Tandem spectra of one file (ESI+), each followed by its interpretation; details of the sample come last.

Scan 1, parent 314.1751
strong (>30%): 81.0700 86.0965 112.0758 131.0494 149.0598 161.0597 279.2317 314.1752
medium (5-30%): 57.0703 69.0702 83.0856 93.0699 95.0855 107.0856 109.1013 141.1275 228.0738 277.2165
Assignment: Composition C19H24NO3+; not identified further. Confidence 0.98. It comes off at 5.0 min.

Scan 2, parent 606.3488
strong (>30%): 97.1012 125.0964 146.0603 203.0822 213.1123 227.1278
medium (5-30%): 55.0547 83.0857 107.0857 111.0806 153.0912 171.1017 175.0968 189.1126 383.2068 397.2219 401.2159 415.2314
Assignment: Composition C29H52NO12+; not identified further. Class: Glycerolipids. Confidence 0.98. It comes off at 4.6 min.

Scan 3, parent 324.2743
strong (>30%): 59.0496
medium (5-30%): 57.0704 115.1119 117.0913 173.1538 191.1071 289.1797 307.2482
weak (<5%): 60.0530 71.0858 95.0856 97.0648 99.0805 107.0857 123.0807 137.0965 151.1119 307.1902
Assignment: Ion C16H38NO5+, likely [M+NH4]+ of C16H34O5; structure open. Class: Organooxygen compounds. Confidence 0.96. It comes off at 4.5 min.
Candidates for C16H34O5 [M+NH4]+, with the chance of each: 3-[3-[3-(3-butoxypropoxy)propoxy]propoxy]propan-1-ol, CCCCOCCCOCCCOCCCOCCCO: 0.30; CCCCOCC(C)OCC(C)OCC(C)OCC(C)O: 0.20; 2-[2-[2-(2-butoxypropoxy)propoxy]propoxy]propan-1-ol, CCCCOC(C)COC(C)COC(C)COC(C)CO: 0.03; none of these: 0.47

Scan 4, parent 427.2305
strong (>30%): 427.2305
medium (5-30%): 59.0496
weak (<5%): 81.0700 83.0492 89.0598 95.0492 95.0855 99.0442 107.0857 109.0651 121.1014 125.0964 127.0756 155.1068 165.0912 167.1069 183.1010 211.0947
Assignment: Ion C20H36NaO8+, likely [M+Na]+ of C20H36O8; structure open. Confidence 0.91. It comes off at 3.9 min.

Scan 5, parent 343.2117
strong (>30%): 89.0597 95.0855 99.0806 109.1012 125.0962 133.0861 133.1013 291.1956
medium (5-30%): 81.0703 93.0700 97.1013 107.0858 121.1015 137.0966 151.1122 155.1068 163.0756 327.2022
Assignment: Ion C18H31O6+, likely [M+H]+ of C18H30O6; structure open. Confidence 0.91. It comes off at 4.9 min.

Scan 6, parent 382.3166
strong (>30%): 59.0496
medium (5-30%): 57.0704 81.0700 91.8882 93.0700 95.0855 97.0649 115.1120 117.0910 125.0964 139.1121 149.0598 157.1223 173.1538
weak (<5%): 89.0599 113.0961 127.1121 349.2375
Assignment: Ion C19H44NO6+, likely [M+NH4]+ of C19H40O6; structure open. Confidence 0.92. It comes off at 4.8 min.
Candidates for C19H40O6 [M+NH4]+, with the chance of each: 5,8,11,14-tetramethyl-4,7,10,13,16-pentaoxaicosan-2-ol, CCCCOCC(C)OCC(C)OCC(C)OCC(C)OCC(C)O: 0.15; CCCCOC(C)COC(C)COC(C)COC(C)COC(C)CO: 0.14; CC(C)COC(C)COC(C)COC(C)COC(C)COC(C)CO: 0.04; none of these: 0.67

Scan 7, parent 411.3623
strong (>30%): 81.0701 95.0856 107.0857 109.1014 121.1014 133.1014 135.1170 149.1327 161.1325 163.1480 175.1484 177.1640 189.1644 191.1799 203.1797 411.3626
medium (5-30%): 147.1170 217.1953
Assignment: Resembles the [M+H-H2O]+ spectrum of Katonic acid methyl ester (COC(=O)C1(C)CCC2(C)CCC3(C)C(=CCC4C5(C)CCC(O)C(C)(C)C5CCC43C)C2C1, m/z 453.3727); the precursor differs by -C2H2O. That gives C29H47O+. The formula is firmer than the structure. It comes off at 6.8 min.

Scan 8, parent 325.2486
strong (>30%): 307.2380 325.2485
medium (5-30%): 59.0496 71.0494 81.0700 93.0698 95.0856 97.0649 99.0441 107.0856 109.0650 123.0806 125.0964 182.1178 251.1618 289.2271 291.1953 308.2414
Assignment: Ion C18H33N2O3+, likely [M+H]+ of C18H32N2O3; structure open. Confidence 0.75. It comes off at 3.4 min.

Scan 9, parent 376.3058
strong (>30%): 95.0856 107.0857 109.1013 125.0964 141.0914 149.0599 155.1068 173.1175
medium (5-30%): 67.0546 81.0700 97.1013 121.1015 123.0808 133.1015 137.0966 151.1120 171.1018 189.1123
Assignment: Ion C20H42NO5+, likely [M+NH4]+ of C20H38O5; structure open. Confidence 0.94. It comes off at 4.3 min.

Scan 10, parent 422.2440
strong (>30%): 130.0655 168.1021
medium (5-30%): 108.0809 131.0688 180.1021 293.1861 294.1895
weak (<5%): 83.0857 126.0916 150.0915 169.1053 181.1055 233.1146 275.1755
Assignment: Ion C25H32N3O3+, likely [M+H]+ of C25H31N3O3; structure open. Confidence 0.90. It comes off at 4.2 min.

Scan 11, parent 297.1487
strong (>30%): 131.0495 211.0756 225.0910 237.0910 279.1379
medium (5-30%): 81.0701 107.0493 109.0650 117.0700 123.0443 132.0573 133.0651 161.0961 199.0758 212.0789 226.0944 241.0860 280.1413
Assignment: Composition C19H21O3+; not identified further. Confidence 1.00. It comes off at 3.3 min.

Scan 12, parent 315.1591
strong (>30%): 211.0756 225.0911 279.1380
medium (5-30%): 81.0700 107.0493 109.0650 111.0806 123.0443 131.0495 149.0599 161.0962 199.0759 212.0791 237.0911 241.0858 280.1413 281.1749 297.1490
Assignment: Composition C19H23O4+; not identified further. Confidence 1.00. It comes off at 3.3 min.

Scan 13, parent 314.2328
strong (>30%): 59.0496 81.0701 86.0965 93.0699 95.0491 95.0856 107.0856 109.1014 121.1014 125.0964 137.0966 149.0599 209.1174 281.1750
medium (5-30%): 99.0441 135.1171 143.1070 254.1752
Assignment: Composition C17H32NO4+; not identified further. Confidence 0.98. It comes off at 3.7 min.

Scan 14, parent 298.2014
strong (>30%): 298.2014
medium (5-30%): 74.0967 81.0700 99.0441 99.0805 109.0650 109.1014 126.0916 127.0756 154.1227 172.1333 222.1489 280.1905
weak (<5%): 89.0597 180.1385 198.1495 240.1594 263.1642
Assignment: Composition C16H28NO4+; not identified further. Confidence 1.00. It comes off at 3.5 min.

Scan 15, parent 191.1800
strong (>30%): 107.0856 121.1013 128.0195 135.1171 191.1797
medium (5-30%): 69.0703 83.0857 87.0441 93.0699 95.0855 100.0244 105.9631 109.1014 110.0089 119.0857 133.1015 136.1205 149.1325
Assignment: Composition C14H23+; not identified further. Confidence 1.00. It comes off at 4.6 min.

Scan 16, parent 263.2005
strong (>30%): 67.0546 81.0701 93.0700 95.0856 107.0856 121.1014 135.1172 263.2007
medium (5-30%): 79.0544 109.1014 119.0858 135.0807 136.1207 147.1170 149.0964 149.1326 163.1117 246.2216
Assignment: Composition C17H27O2+; not identified further. Confidence 1.00. It comes off at 4.4 min.

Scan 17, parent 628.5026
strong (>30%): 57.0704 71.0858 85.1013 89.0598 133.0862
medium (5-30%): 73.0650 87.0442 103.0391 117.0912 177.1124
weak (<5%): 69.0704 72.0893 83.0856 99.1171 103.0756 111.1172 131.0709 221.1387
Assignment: Ion C32H70NO10+, likely [M+NH4]+ of C32H66O10; structure open. Confidence 0.97. It comes off at 6.1 min.
Candidates for C32H66O10 [M+NH4]+, with the chance of each: CCCCCCCCCCCCCCOCCOCCOCCOCCOCCOCCOCCOCCOCCO: 0.50; none of these: 0.50

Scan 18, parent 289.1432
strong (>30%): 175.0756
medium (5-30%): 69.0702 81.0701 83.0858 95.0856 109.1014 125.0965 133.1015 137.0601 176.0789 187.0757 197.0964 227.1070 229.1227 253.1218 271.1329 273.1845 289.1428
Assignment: Composition C17H21O4+; not identified further. Confidence 0.99. It comes off at 4.0 min.

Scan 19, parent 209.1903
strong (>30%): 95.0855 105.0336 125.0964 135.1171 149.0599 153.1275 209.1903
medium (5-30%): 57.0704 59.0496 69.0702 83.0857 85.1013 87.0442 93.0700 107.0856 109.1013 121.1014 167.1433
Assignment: Composition C14H25O+; not identified further. Confidence 1.00. It comes off at 4.6 min.
Candidates for C14H26O2 [M+H-H2O]+, with the chance of each: 2,4,7,9-Tetramethyl-5-decyne-4,7-diol, CC(C)CC(C)(O)C#CC(C)(O)CC(C)C: 0.30; none of these: 0.70

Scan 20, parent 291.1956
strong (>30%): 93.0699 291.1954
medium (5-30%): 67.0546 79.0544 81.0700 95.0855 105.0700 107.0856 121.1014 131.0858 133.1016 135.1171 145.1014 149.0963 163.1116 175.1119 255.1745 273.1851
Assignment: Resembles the [M+H]+ spectrum of FA 18:4 (m/z 277.2162); the precursor differs by +O -H2. That gives C18H26O3 ([M+H]+). Most simply CH2 oxidized to a carbonyl, position undetermined. Treat the relationship as a lead only. It comes off at 4.4 min.

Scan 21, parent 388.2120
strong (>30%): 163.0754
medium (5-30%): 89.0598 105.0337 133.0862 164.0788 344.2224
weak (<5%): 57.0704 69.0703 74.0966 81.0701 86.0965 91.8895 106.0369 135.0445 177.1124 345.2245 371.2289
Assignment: Ion C22H30NO5+, likely [M+NH4]+ of C22H26O5; structure open. Confidence 0.95. It comes off at 5.7 min.

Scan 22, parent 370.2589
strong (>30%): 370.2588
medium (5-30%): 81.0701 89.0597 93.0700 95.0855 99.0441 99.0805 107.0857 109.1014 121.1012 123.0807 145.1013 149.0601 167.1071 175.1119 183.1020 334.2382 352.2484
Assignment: Composition C20H36NO5+; not identified further. Confidence 0.99. It comes off at 4.2 min.

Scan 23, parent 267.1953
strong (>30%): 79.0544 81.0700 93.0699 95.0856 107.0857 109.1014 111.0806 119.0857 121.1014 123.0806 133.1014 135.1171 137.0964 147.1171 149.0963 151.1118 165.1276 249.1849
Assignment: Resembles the [M+H-H2O]+ spectrum of FA 18:2;O3 (m/z 311.2217); the precursor differs by -C2H4O. That gives C16H27O3+. Treat the relationship as a lead only. It comes off at 3.9 min.

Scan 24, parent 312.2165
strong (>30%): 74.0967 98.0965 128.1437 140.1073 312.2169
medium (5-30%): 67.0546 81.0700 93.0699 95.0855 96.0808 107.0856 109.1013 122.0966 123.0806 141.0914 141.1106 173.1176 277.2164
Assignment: Formula C17H29NO4 ([M+H]+), rings plus double bonds: 4. No structure assigned. It comes off at 3.9 min.

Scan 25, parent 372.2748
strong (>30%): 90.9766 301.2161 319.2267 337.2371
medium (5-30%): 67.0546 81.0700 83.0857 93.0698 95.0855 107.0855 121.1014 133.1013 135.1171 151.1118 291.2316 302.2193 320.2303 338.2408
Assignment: Ion C20H38NO5+, likely [M+NH4]+ of C20H34O5; structure open. Confidence 0.97. It comes off at 4.9 min.

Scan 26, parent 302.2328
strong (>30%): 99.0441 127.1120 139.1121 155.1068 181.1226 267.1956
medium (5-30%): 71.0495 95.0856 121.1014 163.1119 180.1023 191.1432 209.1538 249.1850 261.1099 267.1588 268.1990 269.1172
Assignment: Ion C16H32NO4+, likely [M+NH4]+ of C16H28O4; structure open. Confidence 0.97. It comes off at 3.7 min.

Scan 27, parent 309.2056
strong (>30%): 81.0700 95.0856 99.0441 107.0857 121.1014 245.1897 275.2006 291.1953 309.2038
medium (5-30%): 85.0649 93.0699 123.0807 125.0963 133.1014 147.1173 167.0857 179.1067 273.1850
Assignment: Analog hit: FA 18:3;O2 | [M+H-H2O]+ | delta +15.9949 | +O. That gives C18H29O4+. The formula is firmer than the structure. It comes off at 4.4 min.

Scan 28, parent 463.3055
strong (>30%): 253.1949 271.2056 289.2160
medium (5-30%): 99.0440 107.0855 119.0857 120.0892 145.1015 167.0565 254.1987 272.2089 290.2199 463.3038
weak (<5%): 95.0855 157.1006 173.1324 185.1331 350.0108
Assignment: Ion C27H43O6+, likely [M+H]+ of C27H42O6; structure open. Confidence 0.95. It comes off at 4.9 min.

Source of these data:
Sample origin: Homo sapiens
Instrument: Q Exactive
Study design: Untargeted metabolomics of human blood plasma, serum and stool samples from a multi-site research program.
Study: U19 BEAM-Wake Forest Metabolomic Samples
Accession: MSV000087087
